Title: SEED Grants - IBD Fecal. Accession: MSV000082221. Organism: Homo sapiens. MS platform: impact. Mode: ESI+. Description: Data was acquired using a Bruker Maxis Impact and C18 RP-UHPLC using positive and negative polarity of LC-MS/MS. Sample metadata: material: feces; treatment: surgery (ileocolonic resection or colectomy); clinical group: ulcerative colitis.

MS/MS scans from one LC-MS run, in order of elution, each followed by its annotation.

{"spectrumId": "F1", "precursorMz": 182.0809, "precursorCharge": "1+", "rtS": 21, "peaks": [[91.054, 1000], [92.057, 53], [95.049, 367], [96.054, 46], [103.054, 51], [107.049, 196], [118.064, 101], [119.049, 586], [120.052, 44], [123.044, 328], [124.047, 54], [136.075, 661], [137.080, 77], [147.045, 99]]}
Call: Neutral formula C9H11NO3 ([M+H]+); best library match Tyrosine, SMILES NC(Cc1ccc(O)cc1)C(=O)O.
Peaks:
147.045 C9H7O2+ (loss of H2O + NH3)
136.075 C8H10NO+ tyrosine immonium
123.044 C7H7O2+ (loss of C2H5NO)
119.049 C8H7O+ (loss of CH5NO2)
118.064 C8H8N+ (loss of CH2O2 + H2O)
107.049 C7H7O+ hydroxybenzyl
103.054 C8H7+ (loss of CH5NO3)
95.049 C6H7O+ (loss of C3H5NO2)
91.054 C7H7+ benzyl/tropylium

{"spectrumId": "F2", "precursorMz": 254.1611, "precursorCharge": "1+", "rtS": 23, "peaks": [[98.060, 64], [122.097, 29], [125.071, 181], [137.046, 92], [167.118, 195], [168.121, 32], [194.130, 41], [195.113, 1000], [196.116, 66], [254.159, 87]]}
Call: Composition C11H20N5O2+; not identified further.
Peaks:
254.159 C11H20N5O2+ precursor
195.113 C10H15N2O2+ (loss of CH5N3)
194.130 C10H16N3O+ (loss of CH4N2O)
167.118 C9H15N2O+ (loss of C2H5N3O)
137.046 C5H5N4O+ (loss of C6H15NO)
125.071 C6H9N2O+ (loss of C5H11N3O)
98.060 C5H8NO+ (loss of C6H12N4O)

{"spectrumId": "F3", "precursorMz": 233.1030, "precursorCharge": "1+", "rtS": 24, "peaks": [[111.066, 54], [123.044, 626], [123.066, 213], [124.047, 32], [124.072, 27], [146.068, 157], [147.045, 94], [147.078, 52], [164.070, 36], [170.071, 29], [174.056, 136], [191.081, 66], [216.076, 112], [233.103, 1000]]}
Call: Ion C11H13N4O2+, likely [M+H]+ of C11H12N4O2; structure open. Class: Phenols.
Peaks:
233.103 C11H13N4O2+ precursor
216.076 C11H10N3O2+ (loss of NH3)
191.081 C10H11N2O2+ (loss of CH2N2)
170.071 C10H8N3+ (loss of CH5NO2)
164.070 C9H10NO2+ (loss of C2H3N3)
147.045 C9H7O2+ (loss of C2H6N4)
123.066 C5H7N4+ (loss of C6H6O2)
123.044 C7H7O2+ (loss of C4H6N4)
111.066 C4H7N4+ (loss of C7H6O2)
Structure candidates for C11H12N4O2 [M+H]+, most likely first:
0.46 5-[(2,4-diaminopyrimidin-5-yl)methyl]benzene-1,3-diol, Nc1ncc(Cc2cc(O)cc(O)c2)c(N)n1
0.09 4-[(2,4-diaminopyrimidin-5-yl)methyl]benzene-1,2-diol, Nc1ncc(Cc2ccc(O)c(O)c2)c(N)n1
0.45 not listed

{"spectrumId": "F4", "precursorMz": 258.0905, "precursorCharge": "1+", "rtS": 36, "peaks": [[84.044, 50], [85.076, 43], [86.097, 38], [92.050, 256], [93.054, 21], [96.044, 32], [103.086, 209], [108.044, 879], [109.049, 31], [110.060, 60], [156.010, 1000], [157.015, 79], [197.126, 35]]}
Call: Ion C10H16N3O3S+, likely [M+H]+ of C10H15N3O3S; structure open. Class: Benzene and substituted derivatives.
Peaks:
156.010 C6H6NO2S+ (loss of C4H10N2O)
110.060 C6H8NO+ (loss of C4H8N2O2S)
108.044 C6H6NO+ (loss of C4H10N2O2S)
103.086 C4H11N2O+ (loss of C6H5NO2S)
92.050 C6H6N+ (loss of C4H10N2O3S)
85.076 C4H9N2+ (loss of C6H7NO3S)
84.044 C4H6NO+ (loss of C6H10N2O2S)

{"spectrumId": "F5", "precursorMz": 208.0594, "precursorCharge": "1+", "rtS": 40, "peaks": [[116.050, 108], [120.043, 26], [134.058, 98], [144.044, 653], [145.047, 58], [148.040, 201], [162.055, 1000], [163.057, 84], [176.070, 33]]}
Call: Ion C10H10NO4+, likely [M+H]+ of C10H9NO4; structure open.
Peaks:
162.055 C9H8NO2+ (loss of CH2O2)
148.040 C8H6NO2+ (loss of C2H4O2)
144.044 C9H6NO+ (loss of CH2O2 + H2O)
116.050 C8H6N+ (loss of C2H4O4)
Structure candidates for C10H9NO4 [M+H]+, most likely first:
0.14 2-(7-hydroxy-2-oxo-1,3-dihydroindol-3-yl)acetic acid, O=C(O)CC1C(=O)Nc2c(O)cccc21
0.05 2-(6-hydroxy-2-oxo-1,3-dihydroindol-3-yl)acetic acid, O=C(O)CC1C(=O)Nc2cc(O)ccc21
0.03 2-(5-hydroxy-2-oxo-1,3-dihydroindol-3-yl)acetic acid, O=C(O)CC1C(=O)Nc2ccc(O)cc21 (in silico)
0.78 not listed

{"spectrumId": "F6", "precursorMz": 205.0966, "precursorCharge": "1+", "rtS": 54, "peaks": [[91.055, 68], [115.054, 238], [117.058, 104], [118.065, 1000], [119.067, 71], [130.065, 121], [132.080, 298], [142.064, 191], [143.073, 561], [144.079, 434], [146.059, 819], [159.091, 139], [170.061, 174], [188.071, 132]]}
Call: Neutral formula C11H12N2O2 ([M+H]+); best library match Tryptophan, SMILES NC(Cc1c[nH]c2ccccc12)C(=O)O.
Peaks:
188.071 C11H10NO2+ (loss of NH3)
170.061 C11H8NO+ (loss of H2O + NH3)
159.091 C10H11N2+ tryptophan immonium
146.059 C9H8NO+ (loss of C2H5NO)
144.079 C10H10N+ (loss of CH3NO2)
142.064 C10H8N+ (loss of CH5NO2)
132.080 C9H10N+ (loss of C2H3NO2)
130.065 C9H8N+ indolylmethyl (quinolinium)
118.065 C8H8N+ (loss of C3H5NO2)
115.054 C9H7+ (loss of C2H6N2O2)
91.055 C7H7+ (loss of C4H6N2O2)

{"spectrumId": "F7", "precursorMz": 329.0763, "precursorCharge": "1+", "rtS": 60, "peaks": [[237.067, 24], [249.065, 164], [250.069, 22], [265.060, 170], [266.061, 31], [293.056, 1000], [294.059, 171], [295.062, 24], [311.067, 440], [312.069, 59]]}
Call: Ion C16H13N2O6+, likely [M+H]+ of C16H12N2O6; structure open.
Peaks:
311.067 C16H11N2O5+ (loss of H2O)
293.056 C16H9N2O4+ (loss of 2 H2O)
265.060 C15H9N2O3+ (loss of CH2O2 + H2O)
249.065 C15H9N2O2+ (loss of CH4O4)
Structure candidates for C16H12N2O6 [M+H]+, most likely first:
0.11 Actinocin, Cc1c2oc3c(C)ccc(C(=O)O)c3nc-2c(C(=O)O)c(N)c1=O
0.89 not listed

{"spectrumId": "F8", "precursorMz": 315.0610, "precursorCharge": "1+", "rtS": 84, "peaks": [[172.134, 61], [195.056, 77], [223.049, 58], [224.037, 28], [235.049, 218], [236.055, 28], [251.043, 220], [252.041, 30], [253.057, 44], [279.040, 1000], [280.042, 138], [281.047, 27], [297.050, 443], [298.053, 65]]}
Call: Ion C15H11N2O6+, likely [M+H]+ of C15H10N2O6; structure open.
Peaks:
297.050 C15H9N2O5+ (loss of H2O)
223.049 C13H7N2O2+ (loss of C2H4O4)
195.056 C12H7N2O+ (loss of C3H4O5)

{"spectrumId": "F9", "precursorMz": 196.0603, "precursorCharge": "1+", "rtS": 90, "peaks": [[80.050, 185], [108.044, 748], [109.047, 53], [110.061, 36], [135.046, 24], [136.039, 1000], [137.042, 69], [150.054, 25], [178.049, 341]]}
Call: Composition C9H10NO4+; not identified further. Class: Benzene and substituted derivatives.
Peaks:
178.049 C9H8NO3+ (loss of H2O)
136.039 C7H6NO2+ (loss of C2H4O2)
108.044 C6H6NO+ (loss of C3H4O3)
80.050 C5H6N+ (loss of C4H4O4)

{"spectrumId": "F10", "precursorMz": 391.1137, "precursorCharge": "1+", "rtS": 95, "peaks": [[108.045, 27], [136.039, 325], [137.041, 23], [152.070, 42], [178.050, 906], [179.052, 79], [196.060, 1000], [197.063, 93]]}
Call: Composition C18H19N2O8+; not identified further.
Peaks:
196.060 C9H10NO4+ (loss of C9H9NO4)
178.050 C9H8NO3+
152.070 C8H10NO2+
136.039 C7H6NO2+

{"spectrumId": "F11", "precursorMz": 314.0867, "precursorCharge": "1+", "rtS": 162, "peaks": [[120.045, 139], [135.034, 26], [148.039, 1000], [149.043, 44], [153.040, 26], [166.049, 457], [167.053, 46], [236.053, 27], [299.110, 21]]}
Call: Ion C13H16NO8+, likely [M+H]+ of C13H15NO8; structure open.
Peaks:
166.049 C8H8NO3+ (loss of C5H8O5)
148.039 C8H6NO2+ (loss of C5H10O6)
120.045 C7H6NO+ (loss of C6H10O7)

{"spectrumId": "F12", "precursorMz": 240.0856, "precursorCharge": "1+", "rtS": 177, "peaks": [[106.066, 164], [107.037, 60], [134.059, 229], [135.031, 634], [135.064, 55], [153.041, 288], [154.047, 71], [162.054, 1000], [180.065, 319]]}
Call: Ion C11H14NO5+, likely [M+H]+ of C11H13NO5; structure open.
Peaks:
180.065 C9H10NO3+ (loss of C2H4O2)
162.054 C9H8NO2+ (loss of C2H6O3)
134.059 C8H8NO+ (loss of C3H6O4)
106.066 C7H8N+ (loss of C4H6O5)

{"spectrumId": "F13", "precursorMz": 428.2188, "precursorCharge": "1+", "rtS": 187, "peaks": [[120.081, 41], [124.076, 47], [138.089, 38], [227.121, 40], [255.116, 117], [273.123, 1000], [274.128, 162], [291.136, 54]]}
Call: Composition C23H30N3O5+; not identified further.
Peaks:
273.123 C15H17N2O3+ (loss of C8H13NO2)
255.116 C20H15+ (loss of C3H15N3O5)
124.076 C7H10NO+
120.081 C8H10N+

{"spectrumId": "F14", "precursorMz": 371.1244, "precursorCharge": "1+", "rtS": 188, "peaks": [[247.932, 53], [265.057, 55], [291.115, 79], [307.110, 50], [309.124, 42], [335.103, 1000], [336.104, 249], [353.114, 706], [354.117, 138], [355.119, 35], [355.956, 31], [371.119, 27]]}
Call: Composition C19H19N2O6+; not identified further.
Peaks:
371.119 C19H19N2O6+ precursor
353.114 C19H17N2O5+ (loss of H2O)
335.103 C19H15N2O4+ (loss of 2 H2O)
309.124 C18H17N2O3+ (loss of CH2O3)
307.110 C18H15N2O3+ (loss of CH2O2 + H2O)

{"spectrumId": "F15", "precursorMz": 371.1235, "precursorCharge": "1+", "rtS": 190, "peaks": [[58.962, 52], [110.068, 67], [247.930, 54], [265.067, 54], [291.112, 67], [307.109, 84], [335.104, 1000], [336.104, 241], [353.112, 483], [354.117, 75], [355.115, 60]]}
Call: Composition C19H19N2O6+; not identified further.
Peaks:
353.112 C19H17N2O5+ (loss of H2O)
335.104 C19H15N2O4+ (loss of 2 H2O)
307.109 C18H15N2O3+ (loss of CH2O2 + H2O)
291.112 C18H15N2O2+ (loss of CH4O4)

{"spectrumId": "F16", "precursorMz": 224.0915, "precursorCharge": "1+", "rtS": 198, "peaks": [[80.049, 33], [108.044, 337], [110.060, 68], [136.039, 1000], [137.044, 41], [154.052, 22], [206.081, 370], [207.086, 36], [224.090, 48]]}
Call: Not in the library, but it fragments like N-Acetyl Mesalazine (CC(=O)Nc1ccc(O)c(C(=O)O)c1) offset by +28.0313 = +C2H4. Formula C11H13NO4, [M+H]+. The link is tentative.
Peaks:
224.090 C11H14NO4+ precursor
206.081 C11H12NO3+ (loss of H2O)
136.039 C7H6NO2+ (loss of C4H8O2)
108.044 C6H6NO+ (loss of C5H8O3)

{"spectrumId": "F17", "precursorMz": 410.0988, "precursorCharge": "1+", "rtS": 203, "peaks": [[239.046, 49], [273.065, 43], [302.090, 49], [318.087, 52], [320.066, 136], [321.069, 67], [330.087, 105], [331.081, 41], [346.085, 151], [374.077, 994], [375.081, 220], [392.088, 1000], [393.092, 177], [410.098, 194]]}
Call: Ion C20H16N3O7+, likely [M+H]+ of C20H15N3O7; structure open.
Peaks:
410.098 C20H16N3O7+ precursor
392.088 C20H14N3O6+ (loss of H2O)
374.077 C20H12N3O5+ (loss of 2 H2O)
330.087 C19H12N3O3+ (loss of CH4O4)
320.066 C17H10N3O4+ (loss of C3H6O3)
318.087 C18H12N3O3+ (loss of C2H4O4)
273.065 C17H9N2O2+ (loss of C3H7NO5)
239.046 C13H7N2O3+ (loss of C7H9NO4)

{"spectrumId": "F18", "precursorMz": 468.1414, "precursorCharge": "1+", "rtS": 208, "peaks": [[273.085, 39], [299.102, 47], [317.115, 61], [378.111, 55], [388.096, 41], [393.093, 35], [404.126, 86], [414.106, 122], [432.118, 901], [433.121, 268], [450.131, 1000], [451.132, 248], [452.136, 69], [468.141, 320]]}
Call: Precursor ion composition C22H17F3N7O2+; no structure assigned.
Peaks:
468.141 C22H17F3N7O2+ precursor
450.131 C22H15F3N7O+ (loss of H2O)
432.118 C22H13F3N7+ (loss of 2 H2O)
404.126 C20H15FN7O2+ (loss of C2H2F2)
378.111 C18H13FN7O2+ (loss of C4H4F2)

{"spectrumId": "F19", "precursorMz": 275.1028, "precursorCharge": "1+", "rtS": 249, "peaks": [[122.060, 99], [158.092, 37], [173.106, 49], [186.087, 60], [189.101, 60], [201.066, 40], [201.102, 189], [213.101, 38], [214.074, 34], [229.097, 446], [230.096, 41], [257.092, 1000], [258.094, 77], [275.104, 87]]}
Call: Ion C14H15N2O4+, likely [M+H]+ of C14H14N2O4; structure open.
Peaks:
275.104 C14H15N2O4+ precursor
257.092 C14H13N2O3+ (loss of H2O)
229.097 C13H13N2O2+ (loss of CH2O2)
201.102 C12H13N2O+ (loss of C2H2O3)
201.066 C11H9N2O2+ (loss of C3H6O2)
189.101 C11H13N2O+ (loss of C3H2O3)
173.106 C11H13N2+ (loss of C3H2O4)
122.060 C7H8NO+ (loss of C7H7NO3)

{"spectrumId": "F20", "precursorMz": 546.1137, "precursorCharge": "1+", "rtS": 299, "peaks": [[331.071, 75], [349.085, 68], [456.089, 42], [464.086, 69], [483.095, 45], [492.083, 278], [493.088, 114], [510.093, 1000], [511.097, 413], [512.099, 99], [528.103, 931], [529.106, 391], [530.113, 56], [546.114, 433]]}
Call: Composition C27H20N3O10+; not identified further.
Peaks:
546.114 C27H20N3O10+ precursor
528.103 C27H18N3O9+ (loss of H2O)
510.093 C27H16N3O8+ (loss of 2 H2O)
492.083 C27H14N3O7+ (loss of 3 H2O)
464.086 C26H14N3O6+ (loss of CH6O4)
331.071 C19H11N2O4+

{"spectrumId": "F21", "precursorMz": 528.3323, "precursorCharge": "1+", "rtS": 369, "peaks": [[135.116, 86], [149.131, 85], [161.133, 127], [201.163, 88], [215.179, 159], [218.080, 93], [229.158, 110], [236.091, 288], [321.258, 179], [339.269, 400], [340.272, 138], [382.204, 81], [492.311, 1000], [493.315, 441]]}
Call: Ion C31H46NO6+, likely [M+H]+ of C31H45NO6; structure open.
Peaks:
492.311 C31H42NO4+ (loss of 2 H2O)
382.204 C23H28NO4+ (loss of C8H18O2)
339.269 C24H35O+ (loss of C7H11NO5)
321.258 C24H33+
236.091 C12H14NO4+
229.158 C16H21O+
218.080 C12H12NO3+
215.179 C16H23+
201.163 C15H21+
161.133 C12H17+
149.131 C11H17+
135.116 C10H15+
Structure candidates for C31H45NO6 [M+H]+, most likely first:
0.18 CC(CCC(=O)Nc1ccc(O)c(C(=O)O)c1)C1CCC2C3CCC4CC(O)CCC4(C)C3CC(O)C12C (in silico)
0.06 CC(CCC(=O)Nc1ccc(O)c(C(=O)O)c1)C1CCC2C3C(O)CC4CC(O)CCC4(C)C3CCC12C
0.76 not listed

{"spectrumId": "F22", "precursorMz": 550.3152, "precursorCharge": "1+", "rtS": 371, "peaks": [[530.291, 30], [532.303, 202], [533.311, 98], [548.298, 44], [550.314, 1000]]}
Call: Ion C31H45NNaO6+, likely [M+Na]+ of C31H45NO6; structure open.
Peaks:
550.314 C31H45NNaO6+ precursor
532.303 C31H43NNaO5+ (loss of H2O)
Structure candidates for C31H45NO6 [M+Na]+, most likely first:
0.14 CC(CCC(=O)Nc1ccc(O)c(C(=O)O)c1)C1CCC2C3CCC4CC(O)CCC4(C)C3CC(O)C12C (in silico)
0.10 CC(CCC(=O)Nc1ccc(O)c(C(=O)O)c1)C1CCC2C3C(O)CC4CC(O)CCC4(C)C3CCC12C
0.76 not listed

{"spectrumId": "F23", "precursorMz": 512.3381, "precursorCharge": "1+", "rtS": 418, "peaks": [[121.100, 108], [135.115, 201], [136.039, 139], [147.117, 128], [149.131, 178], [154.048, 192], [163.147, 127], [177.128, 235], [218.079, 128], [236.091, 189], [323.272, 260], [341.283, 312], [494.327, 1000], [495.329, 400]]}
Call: Composition C31H46NO5+; not identified further. Class: Steroids and steroid derivatives.
Peaks:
494.327 C31H44NO4+ (loss of H2O)
341.283 C24H37O+ (loss of C7H9NO4)
323.272 C24H35+ (loss of C7H11NO5)
236.091 C12H14NO4+
218.079 C12H12NO3+
177.128 C12H17O+
163.147 C12H19+
154.048 C7H8NO3+
147.117 C11H15+
136.039 C7H6NO2+
135.115 C10H15+
121.100 C9H13+
